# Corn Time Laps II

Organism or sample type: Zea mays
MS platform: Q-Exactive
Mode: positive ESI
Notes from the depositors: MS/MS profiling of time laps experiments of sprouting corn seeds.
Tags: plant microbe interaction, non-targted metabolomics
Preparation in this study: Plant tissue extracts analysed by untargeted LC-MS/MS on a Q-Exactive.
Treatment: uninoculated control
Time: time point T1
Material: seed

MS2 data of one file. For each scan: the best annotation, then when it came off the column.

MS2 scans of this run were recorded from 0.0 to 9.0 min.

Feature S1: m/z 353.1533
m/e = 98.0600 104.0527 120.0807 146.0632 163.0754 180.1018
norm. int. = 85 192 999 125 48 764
ann = [C5H8NO+] [C4H10NS+] [C8H10N+] [C6H12NOS+] [C10H11O2+] [C10H14NO2+]
Interpretation: C17H25N2O4S+; most likely C17H24N2O4S as [M+H]+. No structure assigned. (p = 0.96). tR 3.4 min.
Ranked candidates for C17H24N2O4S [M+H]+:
0.23 COC(=O)C(Cc1ccccc1)NC(=O)C(CCSC)NC(C)=O (in silico)
0.77 other

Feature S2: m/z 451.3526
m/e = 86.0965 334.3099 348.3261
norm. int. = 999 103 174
ann = [C5H12N+] [C22H40NO+] [C23H42NO+]
Interpretation: C26H47N2O4+; most likely C26H46N2O4 as [M+H]+. No structure assigned. (p = 0.97). tR 5.5 min.

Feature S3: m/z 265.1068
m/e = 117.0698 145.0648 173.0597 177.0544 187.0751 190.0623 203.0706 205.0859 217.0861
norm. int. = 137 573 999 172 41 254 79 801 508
ann = [C9H9+] [C10H9O+] [C11H9O2+ (C3H8O3 lost)] [C10H9O3+ (C4H8O2 lost)] [C12H11O2+ (C2H6O3 lost)] [C11H10O3+•] [C12H11O3+ (C2H6O2 lost)] [C12H13O3+ (C2H4O2 lost)] [C13H13O3+ (CH4O2 lost)]
Interpretation: Composition C14H17O5+; not identified further. (p = 1.00). tR 3.3 min.

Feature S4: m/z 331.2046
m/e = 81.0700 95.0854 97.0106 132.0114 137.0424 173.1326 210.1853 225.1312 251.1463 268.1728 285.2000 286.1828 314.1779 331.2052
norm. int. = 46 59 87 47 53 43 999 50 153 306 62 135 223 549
ann = [C6H9+] [C7H11+] [C5H5S+] [C4H6NO2S+] [C8H9S+] [C13H17+] [C13H24NO+] [C13H21OS+] [C15H23OS+ (CH8N2O2 lost)] [C15H26NOS+ (CH5NO2 lost)] [C15H29N2OS+ (CH2O2 lost)] [C15H28NO2S+ (CH3NO lost)] [C16H28NO3S+ (NH3 lost)] [precursor]
Interpretation: Composition C16H31N2O3S+; not identified further. (p = 0.96). tR 3.1 min.

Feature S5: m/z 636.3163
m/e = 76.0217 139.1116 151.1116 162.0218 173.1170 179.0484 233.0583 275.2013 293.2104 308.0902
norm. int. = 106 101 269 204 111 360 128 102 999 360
ann = [C2H6NS+] [C9H15O+] [C10H15O+] [C5H8NO3S+] [C9H17O3+] - - [C18H27O2+] [C18H29O3+] -
Interpretation: Composition C28H50N3O11S+; not identified further. (p = 0.95). tR 3.3 min.

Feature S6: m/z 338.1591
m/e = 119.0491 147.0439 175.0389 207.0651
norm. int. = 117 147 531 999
ann = [C8H7O+] [C9H7O2+] [C10H7O3+] [C11H11O4+]
Interpretation: Composition C17H24NO6+; not identified further. (p = 1.00). tR 3.4 min.

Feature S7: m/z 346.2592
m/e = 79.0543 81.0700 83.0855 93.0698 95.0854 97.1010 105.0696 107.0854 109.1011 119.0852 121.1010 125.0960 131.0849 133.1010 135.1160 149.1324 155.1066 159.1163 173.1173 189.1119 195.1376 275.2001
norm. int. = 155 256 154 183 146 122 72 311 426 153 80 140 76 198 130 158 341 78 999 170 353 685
ann = [C6H7+] [C6H9+] [C6H11+] [C7H9+] [C7H11+] [C7H13+] [C8H9+] [C8H11+] [C8H13+] [C9H11+] [C9H13+] [C8H13O+] [C10H11+] [C10H13+] [C10H15+] [C11H17+] [C9H15O2+] [C12H15+] [C9H17O3+] [C9H17O4+] - [C18H27O2+ (H9NO3 lost)]
Interpretation: C18H36NO5+; most likely C18H32O5 as [M+NH4]+. No structure assigned. (p = 0.98). tR 3.6 min.

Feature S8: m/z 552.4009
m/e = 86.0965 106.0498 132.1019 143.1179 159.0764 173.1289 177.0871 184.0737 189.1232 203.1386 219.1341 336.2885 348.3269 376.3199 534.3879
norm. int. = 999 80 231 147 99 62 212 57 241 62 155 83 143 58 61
ann = [C5H12N+] [C3H8NO3+] [C6H14NO2+] [C7H15N2O+] [C6H11N2O3+] [C8H17N2O2+] [C6H13N2O4+] - [C8H17N2O3+] [C9H19N2O3+] [C9H19N2O4+] [C21H38NO2+] [C23H42NO+] [C24H42NO2+] [C30H52N3O5+ (H2O lost)]
Interpretation: C30H54N3O6+; most likely C30H53N3O6 as [M+H]+. No structure assigned. (p = 0.96). tR 5.4 min.

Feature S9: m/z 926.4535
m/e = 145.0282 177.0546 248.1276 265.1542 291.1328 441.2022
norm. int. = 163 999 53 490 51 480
ann = [C9H5O2+] [C10H9O3+] [C14H18NO3+] [C14H21N2O3+] [C15H19N2O4+] [C24H29N2O6+]
Interpretation: C50H64N5O12+; most likely C25H30N2O6 as [2M+NH4]+. No structure assigned. Another ion of the same compound would help confirm this. (p = 0.93). tR 3.2 min.

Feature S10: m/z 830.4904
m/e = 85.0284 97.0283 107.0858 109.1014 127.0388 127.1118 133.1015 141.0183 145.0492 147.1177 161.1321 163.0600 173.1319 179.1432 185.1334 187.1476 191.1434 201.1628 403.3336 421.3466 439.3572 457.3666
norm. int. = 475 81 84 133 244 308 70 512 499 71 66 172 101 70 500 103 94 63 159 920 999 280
ann = [C4H5O2+] [C5H5O2+] [C8H11+] [C8H13+] [C6H7O3+] [C8H15O+] [C10H13+] [C6H5O4+] [C6H9O4+] [C11H15+] [C12H17+] [C6H11O5+] [C13H17+] [C12H19O+] [C14H17+] [C14H19+] [C13H19O+] [C15H21+] [C30H43+] [C30H45O+] [C30H47O2+] [C30H49O3+]
Interpretation: C42H72NO15+; most likely C42H68O15 as [M+NH4]+. No structure assigned. (p = 0.92). tR 4.0 min.

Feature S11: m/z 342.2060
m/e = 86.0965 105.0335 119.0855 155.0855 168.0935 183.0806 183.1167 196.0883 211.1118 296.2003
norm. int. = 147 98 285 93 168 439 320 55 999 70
ann = [C5H12N+] [C7H5O+] [C9H11+] [C12H11+] [C13H12+•] [C13H11O+] [C14H15+] - [C15H15O+] [C20H26NO+ (CH2O2 lost)]
Interpretation: Ion formula probably C21H28NO3+. (p = 0.67). tR 3.1 min.

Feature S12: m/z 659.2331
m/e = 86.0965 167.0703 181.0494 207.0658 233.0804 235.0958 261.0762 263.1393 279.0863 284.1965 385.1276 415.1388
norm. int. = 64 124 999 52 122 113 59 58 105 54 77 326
ann = - [C9H11O3+] [C9H9O4+] [C11H11O4+] [C13H13O4+] [C13H15O4+] [C14H13O5+] - [C14H15O6+] - [C21H21O7+] [C22H23O8+]
Interpretation: C33H39O14+; most likely C33H38O14 as [M+H]+. No structure assigned. Class: Furanoid lignans. (p = 0.95). tR 3.4 min.

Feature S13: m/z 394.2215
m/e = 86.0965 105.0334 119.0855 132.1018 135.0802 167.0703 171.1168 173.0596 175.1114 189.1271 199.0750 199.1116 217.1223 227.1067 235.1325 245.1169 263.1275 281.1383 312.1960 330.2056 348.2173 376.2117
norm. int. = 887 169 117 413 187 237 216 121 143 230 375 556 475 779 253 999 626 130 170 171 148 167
ann = [C5H12N+] [C7H5O+] [C9H11+] [C6H14NO2+] [C9H11O+] [C9H11O3+] [C13H15+] [C11H9O2+] [C12H15O+] [C13H17O+] [C13H11O2+] [C14H15O+] [C14H17O2+] - [C14H19O3+] [C15H17O3+] [C15H19O4+] [C15H21O5+] [C20H26NO2+ (CH6O4 lost)] [C20H28NO3+ (CH2O2 + H2O lost)] [C20H30NO4+ (CH2O2 lost)] [C21H30NO5+ (H2O lost)]
Interpretation: C21H32NO6+; most likely C21H31NO6 as [M+H]+. No structure assigned. (p = 0.85). tR 3.1 min.

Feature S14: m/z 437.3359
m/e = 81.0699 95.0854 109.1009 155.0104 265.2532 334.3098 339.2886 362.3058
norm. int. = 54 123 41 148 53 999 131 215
ann = [C6H9+] [C7H11+] [C8H13+] - [C18H33O+] [C22H40NO+] [C21H39O3+ (C4H6N2O lost)] [C23H40NO2+ (C2H5NO2 lost)]
Interpretation: C25H45N2O4+; most likely C25H44N2O4 as [M+H]+. No structure assigned. (p = 0.97). tR 5.5 min.
Ranked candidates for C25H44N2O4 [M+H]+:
0.15 CCCCCC=CCC=CCCCCCCCC(=O)NC(C(=O)NCC(=O)O)C(C)C (in silico)
0.85 other

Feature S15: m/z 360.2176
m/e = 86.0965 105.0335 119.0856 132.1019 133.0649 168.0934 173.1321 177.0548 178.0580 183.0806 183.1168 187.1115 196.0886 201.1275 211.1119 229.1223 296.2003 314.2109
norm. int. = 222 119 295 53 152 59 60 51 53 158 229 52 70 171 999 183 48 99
ann = [C5H12N+] [C7H5O+] [C9H11+] [C6H14NO2+] [C9H9O+] - [C13H17+] [C10H9O3+] - [C13H11O+] [C14H15+] [C13H15O+] - [C14H17O+] [C15H15O+] [C15H17O2+] [C20H26NO+ (CH2O2 + H2O lost)] [C20H28NO2+ (CH2O2 lost)]
Interpretation: Ion formula probably C21H30NO4+. (p = 0.81). tR 3.1 min.

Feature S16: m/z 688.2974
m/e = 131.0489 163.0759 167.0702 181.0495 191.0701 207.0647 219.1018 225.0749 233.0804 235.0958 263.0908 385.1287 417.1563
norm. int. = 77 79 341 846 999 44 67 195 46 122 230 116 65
ann = [C9H7O+] [C10H11O2+] [C9H11O3+] [C9H9O4+] [C11H11O3+] [C11H11O4+] [C13H15O3+] [C11H13O5+] [C13H13O4+] [C13H15O4+] [C14H15O5+] [C21H21O7+] -
Interpretation: C35H46NO13+; most likely C35H42O13 as [M+NH4]+. No structure assigned. (p = 0.92). tR 3.7 min.

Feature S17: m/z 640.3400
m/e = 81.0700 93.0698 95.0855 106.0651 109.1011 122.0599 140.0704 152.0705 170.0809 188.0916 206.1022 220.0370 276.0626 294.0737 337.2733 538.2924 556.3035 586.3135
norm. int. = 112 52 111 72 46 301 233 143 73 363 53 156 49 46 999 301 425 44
ann = [C6H9+] [C7H9+] [C7H11+] [C7H8N+] [C8H13+] [C7H8NO+] [C7H10NO2+] [C8H10NO2+] [C8H12NO3+] [C8H14NO4+] [C8H16NO5+] [C7H11NO5P+] [C10H15NO6P+] [C10H17NO7P+] [C21H37O3+] [C28H45NO7P+] [C28H47NO8P+ (CH8O4 lost)] [C29H49NO9P+ (3 H2O lost)]
Interpretation: C29H55NO12P+; most likely C29H54NO12P as [M+H]+. No structure assigned. (p = 0.93). tR 5.0 min.
Ranked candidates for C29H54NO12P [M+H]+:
0.39 CCCCCC=CCC=CCCCCCCCC(=O)OCC(O)COP(=O)(O)OCCNCC1(O)OCC(O)C(O)C1O
0.27 CCCCCC=CCC=CCCCCCCCC(=O)OC(CO)COP(=O)(O)OCCNCC1(O)OCC(O)C(O)C1O
0.06 Hexosyl LPE 18:2, CCCCCC=CCC=CCCCCCCCC(=O)OC(CO)COP(=O)(O)OCCNC1OC(CO)C(O)C(O)C1O
0.28 other

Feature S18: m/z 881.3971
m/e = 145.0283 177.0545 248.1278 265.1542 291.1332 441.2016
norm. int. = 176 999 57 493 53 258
ann = [C9H5O2+] [C10H9O3+] [C14H18NO3+] [C14H21N2O3+] [C15H19N2O4+] [C24H29N2O6+]
Interpretation: Composition C48H57N4O12+; not identified further. (p = 0.97). tR 3.2 min.
Ranked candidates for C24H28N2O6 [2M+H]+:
0.30 Diferuloyl putrescine, COc1cc(C=CC(=O)NCCCCNC(=O)C=Cc2ccc(O)c(OC)c2)ccc1O
0.70 other

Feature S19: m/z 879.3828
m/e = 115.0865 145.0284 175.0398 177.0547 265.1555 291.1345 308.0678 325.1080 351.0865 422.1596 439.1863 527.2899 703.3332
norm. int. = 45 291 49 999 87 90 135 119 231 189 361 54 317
ann = [C5H11N2O+] [C9H5O2+] [C10H7O3+] [C10H9O3+] [C14H21N2O3+] [C15H19N2O4+] - - - [C24H24NO6+] [C24H27N2O6+] - -
Interpretation: C48H55N4O12+; most likely C48H54N4O12 as [M+H]+. No structure assigned. (p = 0.94). tR 3.9 min.
Ranked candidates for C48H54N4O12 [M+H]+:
0.14 COc1cc(C=CC(=O)NCCCCNC(=O)C=Cc2cc(OC)c3c(c2)C(C(=O)NCCCCNC(=O)C=Cc2ccc(O)c(OC)c2)C(c2ccc(O)c(OC)c2)O3)ccc1O (in silico)
0.86 other

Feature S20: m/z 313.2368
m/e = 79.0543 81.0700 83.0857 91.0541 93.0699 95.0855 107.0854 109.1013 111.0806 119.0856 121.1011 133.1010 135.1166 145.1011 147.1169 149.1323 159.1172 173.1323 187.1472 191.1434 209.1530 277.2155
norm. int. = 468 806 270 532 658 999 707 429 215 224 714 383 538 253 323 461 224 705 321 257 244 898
ann = [C6H7+] [C6H9+] [C6H11+] [C7H7+] [C7H9+] [C7H11+] [C8H11+] [C8H13+] [C7H11O+] [C9H11+] [C9H13+] [C10H13+] [C10H15+] [C11H13+] [C11H15+] [C11H17+] [C12H15+] - - - [C13H21O2+] [C18H29O2+ (2 H2O lost)]
Interpretation: Composition C18H33O4+; not identified further. (p = 1.00). tR 4.6 min.

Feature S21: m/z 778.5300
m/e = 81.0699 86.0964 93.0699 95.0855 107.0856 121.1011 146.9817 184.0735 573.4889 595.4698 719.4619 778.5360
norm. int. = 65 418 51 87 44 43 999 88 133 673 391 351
ann = [C6H9+] [C5H12N+] [C7H9+] [C7H11+] [C8H11+] [C9H13+] [C2H5NaO4P+] - [C37H65O4+] - [C39H69NaO8P+ (C3H9N lost)] [precursor]
Interpretation: C42H78NNaO8P+; most likely C42H78NO8P as [M+Na]+. No structure assigned. (p = 0.96). tR 5.5 min.

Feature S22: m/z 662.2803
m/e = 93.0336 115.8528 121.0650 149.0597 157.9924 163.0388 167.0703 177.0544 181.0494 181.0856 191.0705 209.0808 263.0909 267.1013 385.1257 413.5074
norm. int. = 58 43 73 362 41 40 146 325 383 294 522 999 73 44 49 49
ann = [C6H5O+] - [C8H9O+] [C9H9O2+] [CH4NO8+] [C9H7O3+] [C9H11O3+] [C10H9O3+] [C9H9O4+] [C10H13O3+] [C11H11O3+] [C11H13O4+] [C14H15O5+] [C17H15O3+] [C21H21O7+] -
Interpretation: C33H44NO13+; most likely C33H40O13 as [M+NH4]+. No structure assigned. (p = 0.97). tR 3.5 min.

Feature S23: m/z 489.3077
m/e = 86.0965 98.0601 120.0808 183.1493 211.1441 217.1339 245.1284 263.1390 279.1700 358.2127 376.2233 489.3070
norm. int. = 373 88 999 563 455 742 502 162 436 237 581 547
ann = [C5H12N+] [C5H8NO+] [C8H10N+] [C10H19N2O+] [C11H19N2O2+] [C13H17N2O+] [C14H17N2O2+] [C14H19N2O3+] [C15H23N2O3+] [C20H28N3O3+] [C20H30N3O4+] [precursor]
Interpretation: C26H41N4O5+; most likely C26H40N4O5 as [M+H]+. No structure assigned. (p = 0.99). tR 3.1 min.
